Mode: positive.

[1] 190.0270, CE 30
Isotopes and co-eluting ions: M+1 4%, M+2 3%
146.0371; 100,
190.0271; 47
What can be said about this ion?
The ion is C8H9KNO2+. Another ion of the same compound would help confirm this. Retention 7.1 min.
Peak formulas, by exact mass: m/z 146.0371 C7H9KN+; m/z 190.0271 precursor

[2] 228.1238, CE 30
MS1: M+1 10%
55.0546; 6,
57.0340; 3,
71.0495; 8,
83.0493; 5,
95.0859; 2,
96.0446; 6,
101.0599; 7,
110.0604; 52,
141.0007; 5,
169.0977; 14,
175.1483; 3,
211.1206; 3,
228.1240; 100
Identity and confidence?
The ion is C11H18NO4+. Retention 7.3 min.
Peak formulas, by exact mass: m/z 55.0546 C4H7+; m/z 57.0340 C3H5O+; m/z 71.0495 C4H7O+; m/z 83.0493 C5H7O+; m/z 96.0446 C5H6NO+; m/z 101.0599 C5H9O2+; m/z 110.0604 C6H8NO+; m/z 228.1240 precursor

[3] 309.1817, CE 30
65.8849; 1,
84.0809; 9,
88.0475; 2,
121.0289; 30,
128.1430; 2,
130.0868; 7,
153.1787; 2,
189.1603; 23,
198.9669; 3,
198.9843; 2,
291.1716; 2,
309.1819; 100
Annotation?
The ion is C16H25N2O4+. Class: Benzene and substituted derivatives. Retention 7.2 min.
Peak formulas, by exact mass: m/z 84.0809 C5H10N+; m/z 121.0289 C7H5O2+; m/z 128.1430 C8H18N+; m/z 130.0868 C6H12NO2+; m/z 189.1603 C9H21N2O2+; m/z 291.1716 C16H23N2O3+; m/z 309.1819 precursor

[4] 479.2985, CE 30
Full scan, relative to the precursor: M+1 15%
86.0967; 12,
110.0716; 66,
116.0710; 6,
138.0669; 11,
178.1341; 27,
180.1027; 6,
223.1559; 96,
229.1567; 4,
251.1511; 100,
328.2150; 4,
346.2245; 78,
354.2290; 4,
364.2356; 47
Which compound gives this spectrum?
Likely formula C23H38N6O5 ([M+H]+, ion C23H39N6O5+). Class: Polypeptides. Retention 7.4 min.
Ranked candidates for C23H38N6O5 [M+H]+: CC(C)CC(NC(=O)C(N)Cc1cnc[nH]1)C(=O)NC(CC(C)C)C(=O)N1CCCC1C(=O)O (in silico), p=8%; CC(C)CC(N)C(=O)NC(Cc1cnc[nH]1)C(=O)NC(CC(C)C)C(=O)N1CCCC1C(=O)O (in silico), p=5%; none of these, p=87%
Peak formulas, by exact mass: m/z 86.0967 C5H12N+; m/z 110.0716 C5H8N3+; m/z 116.0710 C5H10NO2+; m/z 138.0669 C6H8N3O+; m/z 178.1341 C10H16N3+; m/z 180.1027 C10H14NO2+; m/z 223.1559 C11H19N4O+; m/z 251.1511 C12H19N4O2+; m/z 346.2245 C18H28N5O2+; m/z 364.2356 C18H30N5O3+

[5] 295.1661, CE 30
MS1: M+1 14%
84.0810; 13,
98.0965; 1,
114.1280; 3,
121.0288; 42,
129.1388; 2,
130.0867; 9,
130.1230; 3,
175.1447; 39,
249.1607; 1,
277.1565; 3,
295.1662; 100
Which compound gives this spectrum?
Likely formula C15H22N2O4 ([M+H]+, ion C15H23N2O4+). Retention 7.5 min.
Peak formulas, by exact mass: m/z 84.0810 C5H10N+; m/z 114.1280 C7H16N+; m/z 121.0288 C7H5O2+; m/z 129.1388 C7H17N2+; m/z 130.0867 C6H12NO2+; m/z 130.1230 C7H16NO+; m/z 175.1447 C8H19N2O2+; m/z 295.1662 precursor

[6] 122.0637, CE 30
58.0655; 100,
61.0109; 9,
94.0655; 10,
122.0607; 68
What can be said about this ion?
Likely formula C4H11NOS ([M+H]+, ion C4H12NOS+). Retention 7.2 min.
Peak formulas, by exact mass: m/z 58.0655 C3H8N+; m/z 61.0109 C2H5S+

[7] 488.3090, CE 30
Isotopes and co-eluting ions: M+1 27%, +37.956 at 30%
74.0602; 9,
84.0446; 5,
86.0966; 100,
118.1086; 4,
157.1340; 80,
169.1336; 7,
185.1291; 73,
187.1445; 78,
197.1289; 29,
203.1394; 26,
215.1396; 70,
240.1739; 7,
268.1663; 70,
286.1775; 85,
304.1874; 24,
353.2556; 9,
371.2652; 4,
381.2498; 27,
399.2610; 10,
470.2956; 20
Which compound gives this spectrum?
Likely formula C22H41N5O7 ([M+H]+, ion C22H42N5O7+). Class: Carboxylic acids and derivatives. Retention 7.2 min.
Ranked candidates for C22H41N5O7 [M+H]+: CC(C)CC(NC(=O)C(C)N)C(=O)NC(C(=O)NC(CC(C)C)C(=O)NC(C)C(=O)O)C(C)O (in silico), p=12%; none of these, p=88%
Peak formulas, by exact mass: m/z 74.0602 C3H8NO+; m/z 84.0446 C4H6NO+; m/z 86.0966 C5H12N+; m/z 157.1340 C8H17N2O+; m/z 169.1336 C9H17N2O+; m/z 185.1291 C9H17N2O2+; m/z 187.1445 C9H19N2O2+; m/z 197.1289 C10H17N2O2+; m/z 203.1394 C9H19N2O3+; m/z 215.1396 C10H19N2O3+; m/z 268.1663 C13H22N3O3+; m/z 286.1775 C13H24N3O4+; m/z 304.1874 C13H26N3O5+; m/z 353.2556 C18H33N4O3+; m/z 371.2652 C18H35N4O4+; m/z 381.2498 C19H33N4O4+; m/z 399.2610 C19H35N4O5+

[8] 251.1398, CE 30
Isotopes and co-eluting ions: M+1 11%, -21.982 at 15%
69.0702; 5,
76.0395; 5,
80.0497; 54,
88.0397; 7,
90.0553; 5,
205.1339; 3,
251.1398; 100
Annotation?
The ion is C13H19N2O3+. Class: Carboxylic acids and derivatives. Retention 7.0 min.
Ranked candidates for C13H19N2O3 [M]+: O=C(O)CNC(=O)CCCCC[n+]1ccccc1 (in silico), p=17%; none of these, p=83%
Peak formulas, by exact mass: m/z 69.0702 C5H9+; m/z 76.0395 C2H6NO2+; m/z 80.0497 C5H6N+; m/z 88.0397 C3H6NO2+; m/z 90.0553 C3H8NO2+; m/z 205.1339 C12H17N2O+; m/z 251.1398 precursor

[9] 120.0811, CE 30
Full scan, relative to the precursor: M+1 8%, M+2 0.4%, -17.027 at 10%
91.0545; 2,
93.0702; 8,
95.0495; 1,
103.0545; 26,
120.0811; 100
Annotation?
The ion is C8H10N+. Retention 7.0 min.
Peak formulas, by exact mass: m/z 91.0545 C7H7+; m/z 93.0702 C7H9+; m/z 103.0545 C8H7+; m/z 120.0811 precursor

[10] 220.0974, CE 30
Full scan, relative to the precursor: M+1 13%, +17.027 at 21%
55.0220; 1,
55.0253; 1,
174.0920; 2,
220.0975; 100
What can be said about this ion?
The ion is C12H14NO3+. Retention 7.4 min.
Peak formulas, by exact mass: m/z 174.0920 C11H12NO+; m/z 220.0975 precursor

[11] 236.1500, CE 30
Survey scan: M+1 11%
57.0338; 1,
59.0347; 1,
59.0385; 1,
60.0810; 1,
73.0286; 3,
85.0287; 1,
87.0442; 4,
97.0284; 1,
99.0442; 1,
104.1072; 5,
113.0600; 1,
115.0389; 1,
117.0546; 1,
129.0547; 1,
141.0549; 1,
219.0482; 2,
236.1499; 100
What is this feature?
Ion formula probably C10H22NO5+. Class: Organonitrogen compounds. Retention 7.3 min.
Peak formulas, by exact mass: m/z 57.0338 C3H5O+; m/z 60.0810 C3H10N+; m/z 73.0286 C3H5O2+; m/z 85.0287 C4H5O2+; m/z 87.0442 C4H7O2+; m/z 97.0284 C5H5O2+; m/z 99.0442 C5H7O2+; m/z 104.1072 C5H14NO+; m/z 113.0600 C6H9O2+; m/z 115.0389 C5H7O3+; m/z 117.0546 C5H9O3+; m/z 129.0547 C6H9O3+; m/z 141.0549 C7H9O3+; m/z 236.1499 precursor

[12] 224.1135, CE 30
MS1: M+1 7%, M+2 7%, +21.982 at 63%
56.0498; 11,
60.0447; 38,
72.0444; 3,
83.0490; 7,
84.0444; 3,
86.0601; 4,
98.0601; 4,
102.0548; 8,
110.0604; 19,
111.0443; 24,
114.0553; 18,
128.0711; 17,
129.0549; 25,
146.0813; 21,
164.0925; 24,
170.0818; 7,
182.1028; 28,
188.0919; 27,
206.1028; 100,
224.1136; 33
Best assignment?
Likely formula C8H17NO6 ([M+H]+, ion C8H18NO6+). Class: Organooxygen compounds. Retention 7.4 min.
Ranked candidates for C8H17NO6 [M+H]+: N-(1,3,4,5,6-pentahydroxyhexan-2-yl)acetamide, CC(=O)NC(CO)C(O)C(O)C(O)CO, p=45%; N-[(2S,3R,4R,5R)-2,3,4,5,6-pentahydroxyhexyl]acetamide, CC(=O)NCC(O)C(O)C(O)C(O)CO, p=10%; CC(=O)NC(CO)C(O)C(CO)OCO, p=4%; none of these, p=41%
Peak formulas, by exact mass: m/z 56.0498 C3H6N+; m/z 60.0447 C2H6NO+; m/z 83.0490 C5H7O+; m/z 102.0548 C4H8NO2+; m/z 110.0604 C6H8NO+; m/z 111.0443 C6H7O2+; m/z 114.0553 C5H8NO2+; m/z 128.0711 C6H10NO2+; m/z 129.0549 C6H9O3+; m/z 146.0813 C6H12NO3+; m/z 164.0925 C6H14NO4+; m/z 170.0818 C8H12NO3+; m/z 182.1028 C6H16NO5+; m/z 188.0919 C8H14NO4+; m/z 206.1028 C8H16NO5+; m/z 224.1136 precursor

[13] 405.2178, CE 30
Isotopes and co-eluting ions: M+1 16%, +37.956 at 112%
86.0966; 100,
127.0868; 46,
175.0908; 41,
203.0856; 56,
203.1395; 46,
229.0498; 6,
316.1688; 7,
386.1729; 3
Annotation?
Likely formula C17H32N4O5S ([M+H]+, ion C17H33N4O5S+). Class: Polypeptides. Retention 7.2 min.
Peak formulas, by exact mass: m/z 86.0966 C5H12N+; m/z 127.0868 C6H11N2O+; m/z 175.0908 C7H15N2OS+; m/z 203.1395 C9H19N2O3+; m/z 316.1688 C14H26N3O3S+

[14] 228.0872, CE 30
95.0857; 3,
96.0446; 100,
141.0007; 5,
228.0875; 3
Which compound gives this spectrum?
The ion is C10H14NO5+. Retention 7.2 min.
Ranked candidates for C10H13NO5 [M+H]+: O=c1ccn(C2OC(CO)C(O)C2O)cc1, p=30%; O=c1ccccn1C1OC(CO)C(O)C1O, p=20%; none of these, p=50%
Peak formulas, by exact mass: m/z 96.0446 C5H6NO+; m/z 228.0875 precursor

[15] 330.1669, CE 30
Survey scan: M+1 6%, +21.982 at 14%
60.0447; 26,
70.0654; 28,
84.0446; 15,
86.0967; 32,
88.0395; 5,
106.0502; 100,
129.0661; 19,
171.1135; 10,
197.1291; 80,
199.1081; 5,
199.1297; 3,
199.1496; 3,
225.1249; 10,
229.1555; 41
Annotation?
The ion is C14H24N3O6+. Class: Carboxylic acids and derivatives. Retention 7.4 min.
Ranked candidates: Glu-Leu-Ser, CC(C)CC(NC(=O)C(N)CCC(=O)O)C(=O)NC(CO)C(=O)O as [M+H-H2O]+, p=12%; CC(C)CC(NC(=O)C1CCC(=O)N1)C(=O)NC(CO)C(=O)O as [M+H]+ (in silico), p=7%; Glu-Ile-Ser, CCC(C)C(NC(=O)C(N)CCC(=O)O)C(=O)NC(CO)C(=O)O as [M+H-H2O]+, p=4%; none of these, p=77%
Peak formulas, by exact mass: m/z 60.0447 C2H6NO+; m/z 70.0654 C4H8N+; m/z 84.0446 C4H6NO+; m/z 86.0967 C5H12N+; m/z 88.0395 C3H6NO2+; m/z 106.0502 C3H8NO3+; m/z 129.0661 C5H9N2O2+; m/z 171.1135 C8H15N2O2+; m/z 197.1291 C10H17N2O2+; m/z 199.1081 C9H15N2O3+; m/z 225.1249 C11H17N2O3+; m/z 229.1555 C11H21N2O3+

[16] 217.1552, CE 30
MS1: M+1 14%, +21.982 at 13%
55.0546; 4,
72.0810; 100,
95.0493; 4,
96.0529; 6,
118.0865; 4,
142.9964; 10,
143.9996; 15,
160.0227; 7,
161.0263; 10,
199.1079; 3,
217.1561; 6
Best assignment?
Likely formula C10H20N2O3 ([M+H]+, ion C10H21N2O3+). Class: Carboxylic acids and derivatives. Retention 7.5 min.
Ranked candidates for C10H20N2O3 [M+H]+: Valylvaline, CC(C)C(N)C(=O)NC(C(=O)O)C(C)C, p=15%; none of these, p=85%
Peak formulas, by exact mass: m/z 55.0546 C4H7+; m/z 72.0810 C4H10N+; m/z 95.0493 C6H7O+; m/z 217.1561 precursor

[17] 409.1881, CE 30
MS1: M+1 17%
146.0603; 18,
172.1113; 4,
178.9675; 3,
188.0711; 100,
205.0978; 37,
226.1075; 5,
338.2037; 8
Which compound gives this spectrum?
The ion is C22H25N4O4+. Class: Indoles and derivatives. Retention 7.0 min.
Ranked candidates for C11H12N2O2 [2M+H]+: Tryptophan, NC(Cc1c[nH]c2ccccc12)C(=O)O, p=30%; none of these, p=70%
Peak formulas, by exact mass: m/z 146.0603 C9H8NO+; m/z 188.0711 C11H10NO2+; m/z 205.0978 C11H13N2O2+; m/z 226.1075 C11H16NO4+

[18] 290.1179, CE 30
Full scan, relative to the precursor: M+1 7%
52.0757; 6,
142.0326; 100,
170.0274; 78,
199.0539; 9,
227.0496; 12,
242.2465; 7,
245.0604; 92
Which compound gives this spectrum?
Level 4: C11H19N3O4S | [M+H]+. Retention 7.2 min.
Peak formulas, by exact mass: m/z 142.0326 C6H8NOS+; m/z 170.0274 C7H8NO2S+; m/z 199.0539 C8H11N2O2S+; m/z 227.0496 C9H11N2O3S+; m/z 245.0604 C9H13N2O4S+

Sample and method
Sample origin: Homo sapiens
Mass spectrometer: Thermo Q Exactive Plus Orbitrap
Study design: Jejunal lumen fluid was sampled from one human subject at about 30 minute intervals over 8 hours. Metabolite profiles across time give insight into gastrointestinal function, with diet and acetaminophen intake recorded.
Method: HILIC, positive mode
Time: time point 14
Material: jejunum lumen supernatant
Sample: factor: Time point 14
Study: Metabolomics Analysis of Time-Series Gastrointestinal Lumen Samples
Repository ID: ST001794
